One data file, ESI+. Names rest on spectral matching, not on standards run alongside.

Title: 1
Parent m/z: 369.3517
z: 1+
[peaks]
57.070	101 <C4H9+>,
67.055	91 <C5H7+>,
69.070	145 <C5H9+>,
71.086	105 <C5H11+>,
81.070	306 <C6H9+>,
83.086	218 <C6H11+>,
93.070	52 <C7H9+>,
95.086	504 <C7H11+>,
97.101	127 <C7H13+>,
105.070	133 <C8H9+>,
107.085	191 <C8H11+>,
109.101	481 <C8H13+>,
111.117	101 <C8H15+>,
119.086	129 <C9H11+>,
121.101	206 <C9H13+>,
123.117	206 <C9H15+>,
133.101	163 <C10H13+>,
135.117	442 <C10H15+>,
147.117	755 <C11H15+>,
149.133	160 <C11H17+>,
161.133	600 <C12H17+>,
163.148	49 <C12H19+>,
165.164	54 <C12H21+>,
175.148	234 <C13H19+>,
189.164	53 <C14H21+>,
201.164	108 <C15H21+>,
203.179	129 <C15H23+>,
215.180	201 <C16H23+>,
217.197	81,
219.212	46 <C16H27+>,
229.195	48 <C17H25+>,
243.211	103 <C18H27+>,
257.227	48 <C19H29+>,
259.241	94 <C19H31+>,
287.273	48 <C21H35+ (loss of C6H10)>,
369.351	999 <precursor>
$$$$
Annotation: The ion is C27H45+. Class: Steroids and steroid derivatives. Confidence 1.00. Observed at 0.1 min.

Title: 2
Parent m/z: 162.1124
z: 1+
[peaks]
60.081	202 <C3H10N+>,
84.081	6,
85.028	58 <C4H5O2+ (loss of C3H11NO)>,
102.091	68 <C5H12NO+ (loss of C2H4O2)>,
103.039	269 <C4H7O3+ (loss of C3H9N)>,
104.042	6,
162.112	999 <precursor>
$$$$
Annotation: The ion is C7H16NO3+. Confidence 1.00. Observed at 0.2 min.

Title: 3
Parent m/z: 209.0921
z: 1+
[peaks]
74.024	145 <C2H4NO2+>,
88.039	27 <C3H6NO2+>,
94.065	999 <C6H8N+ (piece *c1ccccc1N)>,
95.068	32,
99.008	125 <C4H3O3+>,
104.049	41 <C7H6N+>,
118.065	136 <C8H8N+ (loss of C2H5NO3)>,
120.044	232 <C7H6NO+ (piece *C(=O)c1ccccc1N)>,
132.044	44 <C8H6NO+ (loss of C2H7NO2)>,
136.076	423 <C8H10NO+ (piece *CC(=O)c1ccccc1N)>,
137.079	20,
146.060	659 <C9H8NO+ (loss of CH5NO2)>,
147.064	33,
150.055	340 <C8H8NO2+ (loss of C2H5NO)>,
163.087	87 <C9H11N2O+ (loss of CH2O2)>,
164.071	77 <C9H10NO2+ (loss of CH3NO)>,
174.055	392 <C10H8NO2+ (loss of H2O + NH3)>,
175.059	21,
192.066	551 <C10H10NO3+ (loss of NH3)>,
193.069	37,
209.092	33 <precursor>
$$$$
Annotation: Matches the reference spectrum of Kynurenine. Formula C10H12N2O3, ion [M+H]+, structure Nc1ccccc1C(=O)CC(N)C(=O)O. Observed at 0.5 min.

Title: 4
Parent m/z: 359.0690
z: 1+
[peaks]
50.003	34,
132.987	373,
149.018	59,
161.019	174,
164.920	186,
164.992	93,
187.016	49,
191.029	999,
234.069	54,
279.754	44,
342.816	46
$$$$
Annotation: No confident match or formula. Observed at 0.4 min.

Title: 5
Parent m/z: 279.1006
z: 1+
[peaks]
56.050	223 <C3H6N+>,
61.011	53 <C2H5S+>,
84.045	407 <C4H6NO+>,
86.097	35,
87.026	21 <C4H7S+>,
102.055	90 <C4H8NO2+ (piece *CCC(N)C(=O)O)>,
104.053	741 <C4H10NS+>,
104.107	182,
120.081	24,
122.060	24 <C7H8NO+>,
130.050	173 <C5H8NO3+ (piece *C(=O)CCC(N)C(=O)O)>,
133.032	673 <C5H9O2S+ (piece *C(CCSC)C(=O)O)>,
150.058	999 <C5H12NO2S+ (piece *NC(CCSC)C(=O)O)>,
151.062	27,
168.066	76 <C8H10NO3+>,
170.064	28 <C8H12NOS+>,
204.044	32,
216.069	86 <C9H14NO3S+ (loss of CH5NO2)>,
221.019	245,
262.074	71 <C10H16NO5S+ (loss of NH3)>,
279.100	119 <precursor>
$$$$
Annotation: Neutral formula C10H18N2O5S ([M+H]+); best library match gamma-Glutamylmethionine, SMILES CSCCC(NC(=O)CCC(N)C(=O)O)C(=O)O. Observed at 0.5 min.

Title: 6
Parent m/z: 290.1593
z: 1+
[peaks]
55.055	19 <C4H7+>,
60.081	216 <C3H10N+>,
83.049	40 <C5H7O+>,
85.029	929 <C4H5O2+>,
101.060	161 <C5H9O2+>,
111.044	470 <C6H7O2+>,
129.055	308 <C6H9O3+>,
144.102	72 <C7H14NO2+>,
147.065	176,
213.076	287 <C10H13O5+ (loss of C3H11NO)>,
231.087	183 <C10H15O6+ (loss of C3H9N)>,
290.159	999 <precursor>
$$$$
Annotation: CAR 6:1;O2, C13H23NO6, [M+H]+ (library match). Observed at 0.5 min.

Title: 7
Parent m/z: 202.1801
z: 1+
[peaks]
62.060	137 <C2H8NO+>,
70.065	25,
71.061	15,
85.065	23 <C5H9O+>,
98.975	10,
100.991	10,
102.091	455 <C5H12NO+>,
123.117	22 <C9H15+ (loss of C2H9NO2)>,
128.071	19,
143.071	11,
146.118	16 <C7H16NO2+ (loss of C4H8)>,
156.102	11,
179.022	9,
202.180	999 <precursor>
$$$$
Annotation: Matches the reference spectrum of 4-Hydroxy-1-(2-hydroxyethyl)-2,2,6,6-tetramethylpiperidine. Formula C11H23NO2, ion [M+H]+, structure OC1CC(C)(C)N(CCO)C(C)(C)C1. Observed at 0.3 min.

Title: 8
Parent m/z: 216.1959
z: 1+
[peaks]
72.081	25 <C4H10N+>,
76.076	262 <C3H10NO+>,
80.948	24,
84.081	35 <C5H10N+>,
85.065	35 <C5H9O+>,
112.076	20,
116.071	26 <C5H10NO2+>,
116.107	537 <C6H14NO+>,
123.117	31 <C9H15+ (loss of C3H11NO2)>,
128.951	33,
146.961	20,
148.978	14,
149.019	76,
151.018	19,
157.026	27,
175.017	42,
193.029	21,
216.196	999 <precursor>
$$$$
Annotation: Likely formula C12H25NO2 ([M+H]+, ion C12H26NO2+). Confidence 0.95. Observed at 0.5 min.
Candidates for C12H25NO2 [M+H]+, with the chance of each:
  1-(2-hydroxypropyl)-2,2,6,6-tetramethylpiperidin-4-ol, CC(O)CN1C(C)(C)CC(O)CC1(C)C: 0.30
  1-(3-hydroxypropyl)-2,2,6,6-tetramethylpiperidin-4-ol, CC1(C)CC(O)CC(C)(C)N1CCCO (in silico): 0.08
  1-(2-methoxyethyl)-2,2,6,6-tetramethylpiperidin-4-ol, COCCN1C(C)(C)CC(O)CC1(C)C: 0.04
  none of these: 0.58

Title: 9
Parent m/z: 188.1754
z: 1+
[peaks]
58.066	32 <C3H8N+>,
60.081	112,
72.081	999 <C4H10N+ (piece *CCCCN)>,
84.081	269 <C5H10N+>,
100.076	931 <C5H10NO+ (piece *CCCNC(C)=O)>,
101.079	23,
114.091	69 <C6H12NO+ (loss of C3H10N2)>,
117.102	145 <C5H13N2O+ (piece *NCCCNC(C)=O)>,
126.091	28,
130.086	252,
144.138	21,
171.149	457 <C9H19N2O+ (loss of NH3)>,
188.176	404 <precursor>
$$$$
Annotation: C9H21N3O, seen as [M+H]+. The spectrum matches N1-Acetylspermidine, CC(=O)NCCCNCCCCN (MSI level 2). Class: Organic acids and derivatives > Carboximidic acids and derivatives. Observed at 0.2 min.

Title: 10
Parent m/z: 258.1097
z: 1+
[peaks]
60.081	26 <C3H10N+>,
62.982	26,
80.948	32,
82.945	32,
86.096	62 <C5H12N+>,
104.107	999 <C5H14NO+>,
105.110	29,
125.000	94 <C2H6O4P+>,
154.969	142,
176.082	20,
184.073	76 <C5H15NO4P+ (loss of C3H6O2)>,
196.072	79,
240.098	29,
258.109	253 <precursor>
$$$$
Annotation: Glycero-3-phosphocholine, C8H21NO6P, [M]+, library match (level 2). SMILES OCC(O)COP(=O)(O)OCC[N+](C)(C)C. Compound class: Lipids and lipid-like molecules / Glycerophospholipids. Observed at 0.3 min.

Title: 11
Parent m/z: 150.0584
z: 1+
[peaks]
56.050	799 <C3H6N+ (loss of C2H6O2S)>,
61.011	304 <C2H5S+ (loss of C3H7NO2)>,
62.982	162,
74.024	46 <C2H4NO2+ (loss of C3H8S)>,
74.060	70 <C3H8NO+ (loss of C2H4OS)>,
84.044	20 <C4H6NO+ (loss of CH6OS)>,
85.028	25 <C4H5O2+ (loss of CH7NS)>,
86.060	23,
87.026	100 <C4H7S+ (loss of CH5NO2)>,
102.055	269 <C4H8NO2+ (loss of CH4S)>,
104.053	999 <C4H10NS+ (loss of CH2O2)>,
105.056	25,
133.032	678 <C5H9O2S+ (loss of NH3)>,
150.058	106 <precursor>
$$$$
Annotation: Neutral formula C5H11NO2S ([M+H]+); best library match Methionine, SMILES CSCCC(N)C(=O)O. Regioisomers cannot be ruled out by MS2. Compound class: Carboxylic acids and derivatives. Observed at 0.3 min.

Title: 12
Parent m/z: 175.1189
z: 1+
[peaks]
60.056	672,
60.081	25,
70.065	999 <C4H8N+>,
72.081	62 <C4H10N+>,
84.081	61,
86.993	48,
107.967	40,
112.076	102,
112.087	83 <C5H10N3+ (loss of CH5NO2)>,
113.071	73 <C5H9N2O+ (loss of CH6N2O)>,
114.103	24 <C5H12N3+ (loss of CH3NO2)>,
114.893	24,
115.087	37 <C5H11N2O+ (loss of CH4N2O)>,
116.071	664 <C5H10NO2+ (piece *CCCC(N)C(=O)O)>,
117.055	85,
130.087	34,
130.097	274 <C5H12N3O+ (loss of CH3NO)>,
134.019	216,
135.003	93,
157.109	46 <C6H13N4O+ (loss of H2O)>,
158.030	24,
158.092	235 <C6H12N3O2+ (loss of NH3)>,
159.077	95,
175.119	949 <precursor>
$$$$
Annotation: Putatively Arginine (C6H14N4O2, [M+H]+): N=C(N)NCCCC(N)C(=O)O. Observed at 0.3 min.

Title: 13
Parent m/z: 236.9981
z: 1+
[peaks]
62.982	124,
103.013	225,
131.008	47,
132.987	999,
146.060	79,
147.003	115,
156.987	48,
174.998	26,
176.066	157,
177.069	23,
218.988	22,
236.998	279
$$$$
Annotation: No confident match or formula. Observed at 0.4 min.

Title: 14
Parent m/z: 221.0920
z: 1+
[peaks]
56.965	26,
85.028	64 <C4H5O2+>,
94.065	24,
98.975	26,
99.044	24,
100.991	32,
116.986	46,
119.001	33,
130.065	378 <C9H8N+ (loss of C2H5NO3)>,
132.044	161 <C8H6NO+ (loss of C3H7NO2)>,
134.996	58,
145.050	288,
148.076	23,
151.018	34,
157.076	484 <C10H9N2+ (loss of CH2O2 + H2O)>,
158.060	628 <C10H8NO+ (loss of CH5NO2)>,
159.064	25,
161.012	34,
175.087	999 <C10H11N2O+ (loss of CH2O2)>,
176.070	25,
176.091	32,
179.023	61,
185.070	21,
186.055	28,
197.033	27,
203.007	31,
203.081	412 <C11H11N2O2+ (loss of H2O)>,
204.066	51 <C11H10NO3+ (loss of NH3)>,
204.085	22,
205.053	64,
221.092	125 <precursor>
$$$$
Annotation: Likely formula C11H12N2O3 ([M+H]+, ion C11H13N2O3+). Confidence 0.98. Observed at 0.4 min.
Candidates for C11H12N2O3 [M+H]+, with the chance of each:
  Oxindolylalanine, NC(CC1C(=O)Nc2ccccc21)C(=O)O: 0.33
  O=C(O)C1CC2(O)c3ccccc3NC2N1: 0.12
  O=CC1CC2(O)c3ccccc3NC2(O)N1: 0.05
  none of these: 0.50

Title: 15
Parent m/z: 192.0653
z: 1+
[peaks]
94.065	286 <C6H8N+ (loss of C4H2O3)>,
99.008	164 <C4H3O3+ (loss of C6H7N)>,
104.049	134 <C7H6N+ (loss of C3H4O3)>,
132.044	139 <C8H6NO+ (loss of C2H4O2)>,
136.076	32,
146.060	999 <C9H8NO+ (loss of CH2O2)>,
147.063	39,
150.055	223 <C8H8NO2+ (loss of C2H2O)>,
164.071	40,
174.055	405 <C10H8NO2+ (loss of H2O)>,
192.065	78 <precursor>
$$$$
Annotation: The ion is C10H10NO3+. May be an in-source fragment. Confidence 1.00. Observed at 0.5 min.

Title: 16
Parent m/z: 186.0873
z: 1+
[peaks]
82.065	130 <C5H8N+>,
85.028	36,
87.055	30,
95.049	26,
115.050	23,
126.055	70 <C6H8NO2+ (loss of CH4N2O)>,
128.071	999 <C6H10NO2+ (loss of CH2N2O)>,
129.074	33,
140.082	43 <C6H10N3O+ (loss of CH2O2)>,
158.092	35,
186.088	427 <precursor>
$$$$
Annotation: The ion is C7H12N3O3+. Confidence 0.97. Observed at 0.3 min.

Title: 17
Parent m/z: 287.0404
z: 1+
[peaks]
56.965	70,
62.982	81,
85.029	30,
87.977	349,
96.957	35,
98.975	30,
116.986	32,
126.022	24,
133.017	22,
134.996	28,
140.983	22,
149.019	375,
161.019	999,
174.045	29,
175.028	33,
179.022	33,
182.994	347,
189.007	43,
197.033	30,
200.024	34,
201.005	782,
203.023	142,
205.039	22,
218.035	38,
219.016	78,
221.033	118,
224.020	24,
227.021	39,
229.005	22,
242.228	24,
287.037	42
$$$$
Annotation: Not annotated. Observed at 0.4 min.

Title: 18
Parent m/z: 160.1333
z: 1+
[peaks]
55.055	93 <C4H7+>,
59.050	16,
60.081	286 <C3H10N+>,
83.049	53 <C5H7O+ (loss of C3H11NO)>,
101.060	419 <C5H9O2+ (loss of C3H9N)>,
102.063	12,
113.964	16,
160.133	999 <precursor>
$$$$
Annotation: The ion is C8H18NO2+. Confidence 1.00. Observed at 0.3 min.
